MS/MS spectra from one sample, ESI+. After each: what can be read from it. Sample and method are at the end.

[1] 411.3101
129.0548	100	C6H9O3+
69.0342	57	C4H5O+
83.0497	43	C5H7O+
99.0445	22	C5H7O2+
111.0443	17	C6H7O2+
411.3115	16	precursor
95.0860	10	C7H11+
85.0288	6	C4H5O2+
61.0292	5	C2H5O2+
55.0554	5
Interpretation: Composition C24H43O5+; not identified further. Retention 5.8 min.
Chance of each structure: Sorbitan monooleate, CCCCCCCCC=CCCCCCCCC(=O)OCC(O)C1OCC(O)C1O as [M+H-H2O]+ (0.30) | CCCCCCCCC=CCCCCCCCC(=O)OC1COC2C(O)COC12 as [M+H]+ (0.15) | CCCCCCCCC=CCCCCCCCC(=O)OC(CO)C1OCC(O)C1O as [M+H-H2O]+ (0.04) | something else (0.51)

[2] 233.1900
233.1902	100	precursor
121.1014	43	C9H13+
135.1170	40	C10H15+ (C6H10O lost)
81.0704	27	C6H9+
95.0859	26	C7H11+
67.0548	20	C5H7+
149.1327	14	C11H17+ (C5H8O lost)
93.0704	14	C7H9+
107.0857	10	C8H11+
79.0548	10	C6H7+
Interpretation: Composition C16H25O+; not identified further. Retention 5.8 min.
Chance of each structure for C16H24O [M+H]+: 1-(2,6,6-Trimethyl-2-cyclohexen-1-yl)-1,6-heptadien-3-one, C=CCCC(=O)C=CC1C(C)=CCCC1(C)C (0.07) | 2,6-ditert-butyl-4-ethenylphenol, C=Cc1cc(C(C)(C)C)c(O)c(C(C)(C)C)c1 (0.05) | something else (0.88)

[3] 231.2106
231.2110	100	precursor
93.0704	27	C7H9+
161.1327	22	C12H17+ (C5H10 lost)
147.1168	21	C11H15+ (C6H12 lost)
133.1010	21	C10H13+ (C7H14 lost)
81.0706	17	C6H9+
149.1326	17	C11H17+ (C6H10 lost)
119.0856	15	C9H11+
105.0704	15	C8H9+
91.0547	14	C7H7+
Interpretation: Composition C17H27+; not identified further. Retention 5.5 min.

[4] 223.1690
95.0861	100	C7H11+
81.0705	90	C6H9+
67.0550	34	C5H7+
109.1016	34	C8H13+
223.1690	23	precursor
121.1014	17	C9H13+
107.0859	15	C8H11+
187.1478	15	C14H19+ (2 H2O lost)
93.0704	9	C7H9+
163.1483	9	C12H19+ (C2H4O2 lost)
Interpretation: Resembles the [M+H-H2O]+ spectrum of FA 17:2;O (m/z 265.2162); the precursor differs by -C3H6. That gives C14H23O2+. The formula is firmer than the structure. Retention 5.3 min.

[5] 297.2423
279.2315	100	C18H31O2+ (H2O lost)
99.0808	68	C6H11O+
81.0705	66	C6H9+
71.0862	61	C5H11+
183.1382	58	C11H19O2+
95.0860	57	C7H11+
67.0549	45	C5H7+
109.1016	42	C8H13+
261.2209	41	C18H29O+ (2 H2O lost)
97.1015	34	C7H13+
Interpretation: Composition C18H33O3+; not identified further. Retention 5.7 min.

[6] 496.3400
184.0734	100	C5H15NO4P+
104.1075	95	C5H14NO+
86.0969	20	C5H12N+
496.3420	15	precursor
478.3303	5	C24H49NO6P+ (H2O lost)
60.0816	5	C3H10N+
125.0002	5	C2H6O4P+
313.2780	4
421.2607	4
261.9359	3
Interpretation: Fragments are those of a lysophosphatidylcholine. Mass fits LPC 16:0, C24H50NO7P, as [M+H]+. Branching and the place of the chain on the backbone are not determined. Retention 5.4 min.

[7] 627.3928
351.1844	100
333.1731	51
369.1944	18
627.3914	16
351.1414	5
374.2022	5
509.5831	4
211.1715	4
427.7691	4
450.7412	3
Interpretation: No confident match or formula. Retention 5.5 min.

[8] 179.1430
179.1431	100	precursor
81.0705	70	C6H9+ (C6H10O lost)
95.0860	57	C7H11+ (C5H8O lost)
67.0550	52	C5H7+
79.0549	38	C6H7+
119.0860	31	C9H11+ (C3H8O lost)
161.1328	27	C12H17+ (H2O lost)
93.0705	27	C7H9+ (C5H10O lost)
91.0548	27	C7H7+ (C5H12O lost)
133.1012	26	C10H13+ (C2H6O lost)
Interpretation: Composition C12H19O+; not identified further. Retention 5.4 min.

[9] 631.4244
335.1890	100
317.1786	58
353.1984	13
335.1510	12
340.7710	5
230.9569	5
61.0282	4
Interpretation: Not annotated. Retention 5.3 min.

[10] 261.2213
261.2215	100	precursor
243.2110	27	C18H27+ (H2O lost)
95.0860	17	C7H11+
81.0703	13	C6H9+
135.1170	12	C10H15+
93.0703	12	C7H9+
121.1018	11	C9H13+
107.0859	11	C8H11+
67.0549	8	C5H7+
173.1330	8	C13H17+ (C5H12O lost)
Interpretation: Composition C18H29O+; not identified further. Retention 5.7 min.

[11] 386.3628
60.0452	100	C2H6NO+
386.3641	50	precursor
300.2899	50	C18H38NO2+ (C5H10O lost)
282.2798	39	C18H36NO+
130.1230	34	C7H16NO+
74.0607	10	C3H8NO+
270.2805	8	C17H36NO+
71.0862	7	C5H11+
252.2701	7	C17H34N+
69.0704	6	C5H9+
Interpretation: Composition C23H48NO3+; not identified further. Retention 5.6 min.

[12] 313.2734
313.2733	100	precursor
57.0707	50	C4H9+
71.0862	32	C5H11+
95.0861	20	C7H11+
85.1019	19	C6H13+
83.0860	15	C6H11+
81.0705	14	C6H9+
69.0705	9	C5H9+
97.1021	8	C7H13+
304.8569	8
Interpretation: Composition C19H37O3+; not identified further. May be an in-source fragment. Retention 5.1 min.

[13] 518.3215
104.1074	100	C5H14NO+
459.2480	45	C21H41NaO7P+ (C3H9N lost)
146.9818	18	C2H5NaO4P+
86.0970	18	C5H12N+
518.3212	12	precursor
313.2741	8	C19H37O3+
57.0706	2
71.0737	1
60.0816	1
71.0860	1
Interpretation: LPC 16:0, C24H50NO7P, [M+Na]+ (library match). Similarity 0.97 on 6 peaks. Retention 5.2 min.

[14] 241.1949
241.1950	100	precursor
185.1325	23	C14H17+ (C4H8 lost)
171.1167	21	C13H15+ (C5H10 lost)
173.1326	20	C13H17+ (C5H8 lost)
199.1484	17	C15H19+ (C3H6 lost)
157.1012	12	C12H13+ (C6H12 lost)
129.0703	10	C10H9+
143.0859	10	C11H11+ (C7H14 lost)
131.0857	10	C10H11+
117.0703	8	C9H9+
Interpretation: Composition C18H25+; not identified further. Retention 5.5 min.

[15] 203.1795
203.1796	100	precursor
95.0861	27	C7H11+
147.1167	25	C11H15+ (C4H8 lost)
109.1014	19	C8H13+ (C7H10 lost)
107.0860	18	C8H11+ (C7H12 lost)
105.0702	12	C8H9+ (C7H14 lost)
81.0704	11	C6H9+
119.0857	11	C9H11+ (C6H12 lost)
133.1014	10	C10H13+ (C5H10 lost)
161.1324	9	C12H17+ (C3H6 lost)
Interpretation: Composition C15H23+; not identified further. Retention 5.7 min.

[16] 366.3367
307.2632	100	C20H35O2+ (C3H9N lost)
366.3367	89	precursor
81.0705	35	C6H9+
95.0861	31	C7H11+
67.0549	21	C5H7+
109.1016	16	C8H13+
69.0706	13	C5H9+
55.0550	11	C4H7+
86.0605	8	C4H8NO+
123.1168	8	C9H15+
Interpretation: Composition C23H44NO2+; not identified further. Retention 5.6 min.

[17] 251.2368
251.2368	100	precursor
169.1587	91	C11H21O+ (C6H10 lost)
95.0860	65	C7H11+
81.0706	43	C6H9+
67.0549	35	C5H7+
69.0706	34	C5H9+
109.1015	32	C8H13+
57.0707	24	C4H9+
71.0861	21	C5H11+
83.0861	18	C6H11+
Interpretation: Composition C17H31O+; not identified further. Retention 5.7 min.

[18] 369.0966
151.0391	100	C8H7O3+
135.0442	77	C8H7O2+
149.0234	57	C8H5O3+
175.0390	45	C10H7O3+
81.0341	42	C5H5O+
165.0183	38	C8H5O4+
369.0966	37	precursor
201.0546	23	C12H9O3+
202.0625	22	C12H10O3+•
203.0702	21	C12H11O3+
Interpretation: Composition C20H17O7+; not identified further. Retention 5.0 min.

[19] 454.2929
313.2739	100	C19H37O3+
57.0707	16	C4H9+
71.0862	15	C5H11+
85.1018	13	C6H13+
95.0860	10	C7H11+
81.0703	6	C6H9+
255.7680	4
83.0864	4	C6H11+
96.1150	4
67.0551	4
Interpretation: Lipid: LPE 16:0 (C21H44NO7P, [M+H]+). Retention 5.1 min.

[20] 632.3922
491.3730	100	C30H51O5+
109.1016	69	C8H13+
67.0550	43	C5H7+
81.0706	28	C6H9+
95.0862	22	C7H11+
173.1186	13	C9H17O3+
180.1388	7	C11H18NO+
93.0708	7	C7H9+
133.1016	7	C10H13+
107.0861	6	C8H11+
Interpretation: Composition C32H59NO9P+; not identified further. Retention 5.7 min.

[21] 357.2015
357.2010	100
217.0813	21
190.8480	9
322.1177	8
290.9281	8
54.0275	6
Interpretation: Unknown. Retention 4.8 min.

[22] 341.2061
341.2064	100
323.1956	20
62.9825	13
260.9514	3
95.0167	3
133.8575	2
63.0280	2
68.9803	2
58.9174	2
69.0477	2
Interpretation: No annotation. Retention 5.3 min.

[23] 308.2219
192.1382	100	C12H18NO+
290.2113	34	C18H28NO2+ (H2O lost)
164.1071	28	C10H14NO+
71.0862	17	C5H11+
99.0810	14	C6H11O+
308.2219	8	precursor
125.0968	7	C8H13O+
107.0857	5	C8H11+
240.0974	5
81.0706	5	C6H9+
Interpretation: Ion C18H30NO3+, likely [M+H]+ of C18H29NO3; structure open. Retention 5.1 min.
Chance of each structure for C18H29NO3 [M+H]+: CCCCCc1ccc(C(=O)CCCCCCCC(=O)O)[nH]1 (in silico) (0.18) | something else (0.82)

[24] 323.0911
293.0808	100	C18H13O4+ (CH2O lost)
137.0233	92	C7H5O3+
186.0675	53	C12H10O2+•
323.0911	47	precursor
265.0860	35	C17H13O3+ (C2H2O2 lost)
278.0572	34	C17H10O4+•
235.0755	30	C16H11O2+ (C3H4O3 lost)
263.0705	27	C17H11O3+ (C2H4O2 lost)
151.0391	18	C8H7O3+
305.0807	14	C19H13O4+ (H2O lost)
Interpretation: Composition C19H15O5+; not identified further. Retention 5.0 min.

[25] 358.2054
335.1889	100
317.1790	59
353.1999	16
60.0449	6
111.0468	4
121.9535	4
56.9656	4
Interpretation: No confident match or formula. Retention 5.3 min.

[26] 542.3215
146.9818	100	C2H5NaO4P+
483.2481	46	C23H41NaO7P+ (C3H9N lost)
86.0970	37	C5H12N+
337.2737	28	C21H37O3+
542.3221	20	precursor
81.0704	10	C6H9+
95.0859	9	C7H11+
359.2581	7
67.0551	6	C5H7+
69.0706	5	C5H9+
Interpretation: Ion C26H50NNaO7P+, likely [M+Na]+ of C26H50NO7P; structure open. Retention 5.0 min.

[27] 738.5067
597.4880	100
81.0705	76	C6H9+
95.0860	63	C7H11+
67.0550	59	C5H7+
93.0704	50	C7H9+
79.0549	32	C6H7+
121.1014	31	C9H13+
109.1016	30	C8H13+
107.0859	28	C8H11+
135.1170	18	C10H15+
Interpretation: PE 36:5, C41H72NO8P, [M+H]+; phosphatidylethanolamine by its class-specific fragments. Retention 5.7 min.

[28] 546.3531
104.1074	100	C5H14NO+
487.2792	41	C23H45NaO7P+ (C3H9N lost)
146.9820	21	C2H5NaO4P+
86.0970	17	C5H12N+
546.3530	9	precursor
341.3060	9	C21H41O3+
85.1015	2	C6H13+
449.9253	2
57.0705	2
71.0863	2
Interpretation: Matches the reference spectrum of LPC 18:0: C26H54NO7P, ion [M+Na]+. The spectrum gives chain length, not branching or attachment site. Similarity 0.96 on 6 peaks. Retention 5.7 min.

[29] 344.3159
88.0763	100	C4H10NO+
60.0452	86	C2H6NO+
300.2898	48	C18H38NO2+ (C2H4O lost)
344.3157	39	precursor
282.2791	36	C18H36NO+ (C2H6O2 lost)
270.2792	8	C17H36NO+ (C3H6O2 lost)
264.2687	6	C18H34N+ (C2H8O3 lost)
83.0862	5	C6H11+
69.0705	5	C5H9+
56.0503	5	C3H6N+
Interpretation: Composition C20H42NO3+; not identified further. Retention 5.1 min.
Chance of each structure for C20H41NO3 [M+H]+: 4-(hydroxymethyl)-2-methyl-6-tetradecyl-1,3-oxazinan-5-ol, CCCCCCCCCCCCCCC1OC(C)NC(CO)C1O (0.39) | something else (0.61)

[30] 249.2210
249.2214	100	precursor
151.1119	42	C10H15O+ (C7H14 lost)
81.0341	29	C5H5O+
81.0705	28	C6H9+
95.0496	27	C6H7O+
69.0706	26	C5H9+
67.0550	23	C5H7+
95.0860	19	C7H11+
109.1016	15	C8H13+
93.0704	14	C7H9+
Interpretation: Composition C17H29O+; not identified further. Retention 5.5 min.

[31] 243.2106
243.2107	100	precursor
159.1168	25	C12H15+ (C6H12 lost)
131.0860	23	C10H11+
173.1318	21
145.1011	17	C11H13+ (C7H14 lost)
187.1484	11	C14H19+ (C4H8 lost)
121.1016	11	C9H13+
161.1328	8	C12H17+ (C6H10 lost)
81.0705	8	C6H9+
117.0698	8	C9H9+
Interpretation: Composition C18H27+; not identified further. Retention 5.3 min.
Chance of each structure for C18H28O [M+H-H2O]+: CCC=CCC=CCC=CC=CC(O)CC=CCC (in silico) (0.04) | CCC=CCC=CC=CC(O)CC=CCC=CCC (in silico) (0.03) | CCC=CCC=CCC=CCC=CC=CC(O)CC (in silico) (0.03) | something else (0.90)

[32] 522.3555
184.0735	100	C5H15NO4P+
104.1074	79	C5H14NO+
86.0970	21	C5H12N+
522.3564	13	precursor
124.9999	7	C2H6O4P+
60.0816	5	C3H10N+
504.3464	4
339.2875	2
258.1096	1
83.0861	1
Interpretation: Fragments are those of a lysophosphatidylcholine. Mass fits LPC 18:1, C26H52NO7P, as [M+H]+. The chain is known only by its carbons and double bonds. Retention 5.5 min.

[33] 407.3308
407.3260	100
187.1484	83	C14H19+
109.1015	56	C8H13+
173.1326	53	C13H17+
145.1012	51	C11H13+
213.1632	49
107.0859	43	C8H11+
121.1017	36	C9H13+
175.1474	34
95.0863	32	C7H11+
Interpretation: Composition C29H43O+; not identified further. Retention 4.9 min.

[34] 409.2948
129.0548	100	C6H9O3+
69.0342	71	C4H5O+
205.1588	69	C14H21O+
203.1800	57	C15H23+
83.0496	38	C5H7O+
177.1635	34	C13H21+
95.0859	34	C7H11+
107.0862	32	C8H11+
149.1328	28	C11H17+
121.1016	26	C9H13+
Interpretation: Ion formula probably C24H41O5+. Retention 5.4 min.
Chance of each structure for C24H40O5 [M+H]+: Tasnemoxide A, CC1=C(CCC(C)(O)C=CCC2(C)CCC(C(C)C(=O)O)OO2)C(C)(C)CCC1 (0.15) | Negombatoperoxide a, CC(=CCCC1(C)CCC(C(C)C(=O)O)OO1)CCC12OC1(C)CCCC2(C)C (0.06) | something else (0.79)

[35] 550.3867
184.0733	100	C5H15NO4P+
104.1073	67	C5H14NO+
86.0967	16	C5H12N+
550.3921	9	precursor
390.3986	6
376.8494	6
245.1161	6	C8H22O6P+
133.1307	6
Interpretation: Lipid: LPC 20:1 (C28H56NO7P, [M+H]+). Retention 5.8 min.

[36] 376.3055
118.0502	100	C4H8NO3+
376.3072	47	precursor
72.0451	34	C3H6NO+
358.2943	19
76.0399	12	C2H6NO2+
88.0399	12	C3H6NO2+
340.2857	10	C20H38NO3+ (2 H2O lost)
74.0608	9	C3H8NO+
335.2172	8
282.2797	8	C18H36NO+ (C2H6O4 lost)
Interpretation: Ion C20H42NO5+, likely [M+H]+ of C20H41NO5; structure open. Likely class: Carboxylic acids and derivatives. Retention 4.8 min.
Chance of each structure for C20H41NO5 [M+H]+: CCCCCCCCCCCCCCC(O)C(O)C(CO)NCC(=O)O (in silico) (0.19) | something else (0.81)

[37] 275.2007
275.2008	100	precursor
147.1170	25	C11H15+
133.1014	22	C10H13+
119.0860	22	C9H11+
105.0702	16	C8H9+
149.0966	14	C10H13O+
159.1177	13	C12H15+
131.0858	11	C10H11+
107.0860	10	C8H11+
91.0545	9	C7H7+
Interpretation: Composition C18H27O2+; not identified further. Retention 5.3 min.

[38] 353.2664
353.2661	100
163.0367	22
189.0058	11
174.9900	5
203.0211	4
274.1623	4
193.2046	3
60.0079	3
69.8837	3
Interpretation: Not annotated. Retention 5.7 min.

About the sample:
Source given for the study: Homo sapiens
MS platform: Q Exactive
Extract: methanol-water (1:1)
Method: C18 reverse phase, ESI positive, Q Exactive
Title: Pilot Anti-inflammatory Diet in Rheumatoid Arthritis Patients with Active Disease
